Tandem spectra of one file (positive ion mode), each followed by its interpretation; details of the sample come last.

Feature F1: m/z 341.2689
69.070 / 95 "C5H9+"
81.070 / 50 "C6H9+"
83.085 / 56 "C6H11+"
93.070 / 20 "C7H9+"
95.085 / 53 "C7H11+"
97.101 / 87 "C7H13+"
101.059 / 30 "C5H9O2+"
107.085 / 23 "C8H11+"
109.101 / 49 "C8H13+"
111.044 / 66 "C6H7O2+"
111.117 / 34 "C8H15+"
115.075 / 31 "C6H11O2+"
121.101 / 47 "C9H13+"
123.117 / 24 "C9H15+"
129.054 / 37 "C6H9O3+"
131.052 / 41
133.101 / 23 "C10H13+"
135.117 / 25 "C10H15+"
137.096 / 32 "C9H13O+"
155.106 / 73 "C9H15O2+ (C11H22O2 lost)"
161.132 / 21 "C12H17+ (C8H20O4 lost)"
163.148 / 24 "C12H19+ (C8H18O4 lost)"
179.143 / 35 "C12H19O+ (C8H18O3 lost)"
263.237 / 80 "C18H31O+ (C2H6O3 lost)"
281.247 / 26 "C18H33O2+ (C2H4O2 lost)"
291.232 / 100 "C19H31O2+ (CH6O2 lost)"
309.242 / 49 "C19H33O3+ (CH4O lost)"
327.253 / 35 "C19H35O4+ (CH2 lost)"
Call: Likely formula C20H36O4 ([M+H]+, ion C20H37O4+). Confidence 0.85. Observed at 642 s.

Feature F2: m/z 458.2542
81.070 / 11 "C6H9+"
89.059 / 10
93.070 / 8 "C7H9+"
95.085 / 25 "C7H11+"
107.085 / 11 "C8H11+"
109.101 / 25 "C8H13+"
119.085 / 10 "C9H11+"
121.065 / 17 "C8H9O+"
121.101 / 18 "C9H13+"
123.117 / 13 "C9H15+"
133.086 / 12
133.101 / 9 "C10H13+"
135.117 / 12 "C10H15+"
149.133 / 11 "C11H17+"
165.091 / 10 "C10H13O2+"
191.179 / 22 "C14H23+"
205.195 / 13 "C15H25+"
222.040 / 23 "C10H8NO5+"
236.055 / 63 "C11H10NO5+"
315.180 / 11 "C16H27O6+ (C10H9N lost)"
331.263 / 18
377.268 / 25
380.222 / 16 "C24H30NO3+ (C2H6O3 lost)"
409.295 / 11
426.229 / 13
440.243 / 100 "C26H34NO5+ (H2O lost)"
441.320 / 9
458.256 / 41 "C26H36NO6+ (precursor)"
Call: Ion formula C26H36NO6+; adduct and structure open. Confidence 0.99. Observed at 642 s.

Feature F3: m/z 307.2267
67.054 / 25 "C5H7+"
69.070 / 19 "C5H9+"
71.085 / 14
79.054 / 18 "C6H7+"
81.070 / 36 "C6H9+"
83.085 / 10 "C6H11+"
93.070 / 25 "C7H9+"
95.049 / 11 "C6H7O+"
95.085 / 35 "C7H11+"
97.101 / 11 "C7H13+"
99.080 / 10 "C6H11O+"
105.070 / 12 "C8H9+"
107.049 / 10 "C7H7O+"
107.085 / 22 "C8H11+"
109.101 / 21 "C8H13+ (C11H18O3 lost)"
119.085 / 14 "C9H11+ (C10H20O3 lost)"
121.101 / 21 "C9H13+ (C10H18O3 lost)"
123.117 / 15 "C9H15+ (C10H16O3 lost)"
133.101 / 16 "C10H13+ (C9H18O3 lost)"
135.117 / 15 "C10H15+ (C9H16O3 lost)"
147.117 / 11 "C11H15+ (C8H16O3 lost)"
149.096 / 17 "C10H13O+ (C9H18O2 lost)"
151.112 / 18 "C10H15O+ (C9H16O2 lost)"
177.127 / 14 "C12H17O+ (C7H14O2 lost)"
247.206 / 15
275.201 / 58 "C18H27O2+ (CH4O lost)"
289.216 / 10 "C19H29O2+ (H2O lost)"
307.227 / 100 "C19H31O3+ (precursor)"
Call: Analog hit: FA 18:3;O2 | [M+H-H2O]+ | delta +14.0157 | +CH2. (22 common, 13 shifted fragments) That gives C19H31O3+. Reads as one more CH2 (methylated form or homolog). Treat the relationship as a lead only. Observed at 643 s.

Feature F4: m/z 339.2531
67.054 / 41 "C5H7+"
69.070 / 41 "C5H9+"
81.070 / 91 "C6H9+"
83.085 / 38 "C6H11+"
93.070 / 33 "C7H9+"
95.085 / 96 "C7H11+"
97.101 / 21 "C7H13+"
107.085 / 43 "C8H11+"
109.101 / 74 "C8H13+"
119.085 / 31 "C9H11+"
121.101 / 57 "C9H13+"
123.117 / 31 "C9H15+"
125.096 / 16 "C8H13O+"
131.085 / 17 "C10H11+"
133.101 / 25 "C10H13+"
135.117 / 32 "C10H15+"
139.075 / 23 "C8H11O2+"
145.101 / 18 "C11H13+ (C9H22O4 lost)"
147.117 / 23 "C11H15+ (C9H20O4 lost)"
149.096 / 16 "C10H13O+ (C10H22O3 lost)"
149.132 / 24 "C11H17+ (C9H18O4 lost)"
159.117 / 20 "C12H15+ (C8H20O4 lost)"
161.132 / 21 "C12H17+ (C8H18O4 lost)"
173.132 / 19 "C13H17+ (C7H18O4 lost)"
261.221 / 29 "C18H29O+ (C2H6O3 lost)"
279.232 / 33 "C18H31O2+ (C2H4O2 lost)"
289.216 / 84 "C19H29O2+ (CH6O2 lost)"
307.227 / 100 "C19H31O3+ (CH4O lost)"
Call: Ion formula C20H35O4+; adduct and structure open. Confidence 1.00. Observed at 645 s.

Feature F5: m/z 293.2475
67.054 / 45 "C5H7+"
69.070 / 27 "C5H9+"
79.054 / 17 "C6H7+"
81.070 / 73 "C6H9+"
83.049 / 37 "C5H7O+"
83.085 / 18 "C6H11+"
85.028 / 12 "C4H5O2+"
93.070 / 33 "C7H9+"
95.085 / 82 "C7H11+ (C12H22O2 lost)"
97.064 / 13 "C6H9O+ (C13H24O lost)"
107.085 / 31 "C8H11+ (C11H22O2 lost)"
109.101 / 37 "C8H13+ (C11H20O2 lost)"
111.044 / 100 "C6H7O2+ (C13H26 lost)"
119.085 / 14 "C9H11+ (C10H22O2 lost)"
121.101 / 34 "C9H13+ (C10H20O2 lost)"
123.116 / 22 "C9H15+ (C10H18O2 lost)"
125.059 / 18 "C7H9O2+ (C12H24 lost)"
129.054 / 16
133.101 / 14 "C10H13+ (C9H20O2 lost)"
135.117 / 24 "C10H15+ (C9H18O2 lost)"
139.075 / 12 "C8H11O2+ (C11H22 lost)"
147.117 / 11 "C11H15+ (C8H18O2 lost)"
149.132 / 12 "C11H17+ (C8H16O2 lost)"
237.221 / 24 "C16H29O+ (C3H4O lost)"
247.205 / 11 "C17H27O+ (C2H6O lost)"
265.216 / 19 "C17H29O2+ (C2H4 lost)"
275.200 / 14
293.247 / 22 "C19H33O2+ (precursor)"
Call: Likely formula C19H32O2 ([M+H]+, ion C19H33O2+). Confidence 0.76. Observed at 648 s.

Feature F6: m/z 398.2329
81.070 / 4 "C6H9+"
95.085 / 8 "C7H11+"
107.085 / 3 "C8H11+"
109.101 / 7 "C8H13+"
119.085 / 3 "C9H11+"
121.101 / 3 "C9H13+"
123.116 / 4 "C9H15+"
133.101 / 3 "C10H13+"
135.117 / 4 "C10H15+"
150.054 / 4 "C8H8NO2+"
163.148 / 4 "C12H19+"
164.070 / 3 "C9H10NO2+"
189.163 / 4 "C14H21+"
191.179 / 11 "C14H23+"
203.179 / 3 "C15H23+ (C9H9NO4 lost)"
208.060 / 4 "C10H10NO4+ (C14H22 lost)"
210.075 / 4 "C10H12NO4+ (C14H20 lost)"
214.086 / 3 "C13H12NO2+ (C11H20O2 lost)"
242.081 / 3 "C14H12NO3+ (C10H20O lost)"
256.096 / 6 "C15H14NO3+ (C9H18O lost)"
274.107 / 4 "C15H16NO4+ (C9H16 lost)"
294.222 / 3 "C21H28N+ (C3H4O4 lost)"
322.216 / 4 "C22H28NO+ (C2H4O3 lost)"
354.242 / 23 "C23H32NO2+ (CO2 lost)"
362.211 / 6 "C24H28NO2+ (2 H2O lost)"
366.207 / 2 "C23H28NO3+ (CH4O lost)"
380.222 / 20 "C24H30NO3+ (H2O lost)"
398.232 / 100 "C24H32NO4+ (precursor)"
Call: Ion formula C24H32NO4+; adduct and structure open. Confidence 0.99. Observed at 648 s.

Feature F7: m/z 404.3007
69.070 / 10 "C5H9+"
83.085 / 39 "C6H11+"
95.085 / 8 "C7H11+"
97.101 / 17 "C7H13+"
107.085 / 13 "C8H11+"
111.080 / 33 "C7H11O+"
121.101 / 13 "C9H13+"
125.096 / 30 "C8H13O+"
135.117 / 16 "C10H15+"
139.075 / 17 "C8H11O2+"
139.111 / 10 "C9H15O+"
143.107 / 15 "C8H15O2+"
149.132 / 17 "C11H17+"
153.127 / 14 "C10H17O+"
157.086 / 21 "C8H13O3+"
167.143 / 13 "C11H19O+"
171.102 / 10 "C9H15O3+"
175.096 / 11 "C8H15O4+"
189.112 / 100 "C9H17O4+"
203.128 / 64 "C10H19O4+"
217.143 / 16 "C11H21O4+ (C10H21NO2 lost)"
231.159 / 36 "C12H23O4+ (C9H19NO2 lost)"
245.175 / 52 "C13H25O4+ (C8H17NO2 lost)"
263.201 / 14
291.195 / 16 "C18H27O3+ (C3H15NO3 lost)"
305.247 / 8 "C20H33O2+ (CH9NO4 lost)"
323.222 / 14 "C19H31O4+ (C2H11NO2 lost)"
373.259 / 32
Call: Likely formula C21H38O6 ([M+NH4]+, ion C21H42NO6+). Confidence 0.90. Observed at 651 s.

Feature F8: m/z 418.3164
69.070 / 8 "C5H9+"
81.070 / 7 "C6H9+"
83.085 / 34 "C6H11+"
95.085 / 7 "C7H11+"
97.101 / 12 "C7H13+"
107.085 / 7 "C8H11+"
109.101 / 6 "C8H13+"
111.080 / 29 "C7H11O+"
121.101 / 5 "C9H13+"
125.096 / 15 "C8H13O+"
139.075 / 22 "C8H11O2+"
139.112 / 6 "C9H15O+"
143.106 / 13 "C8H15O2+"
149.132 / 7 "C11H17+"
157.086 / 18 "C8H13O3+"
163.148 / 13 "C12H19+"
171.101 / 7 "C9H15O3+"
175.096 / 6 "C8H15O4+"
181.158 / 11 "C12H21O+"
189.112 / 100 "C9H17O4+"
203.128 / 30 "C10H19O4+"
231.159 / 6 "C12H23O4+ (C10H21NO2 lost)"
245.174 / 19 "C13H25O4+ (C9H19NO2 lost)"
259.190 / 36 "C14H27O4+ (C8H17NO2 lost)"
277.216 / 14
305.211 / 19 "C19H29O3+ (C3H15NO3 lost)"
337.238 / 8
387.274 / 19 "C21H39O6+ (CH5N lost)"
Call: Ion formula C22H44NO6+; adduct and structure open. Confidence 0.99. Observed at 663 s.

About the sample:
Instrument: Orbitrap Fusion Lumos
Preparation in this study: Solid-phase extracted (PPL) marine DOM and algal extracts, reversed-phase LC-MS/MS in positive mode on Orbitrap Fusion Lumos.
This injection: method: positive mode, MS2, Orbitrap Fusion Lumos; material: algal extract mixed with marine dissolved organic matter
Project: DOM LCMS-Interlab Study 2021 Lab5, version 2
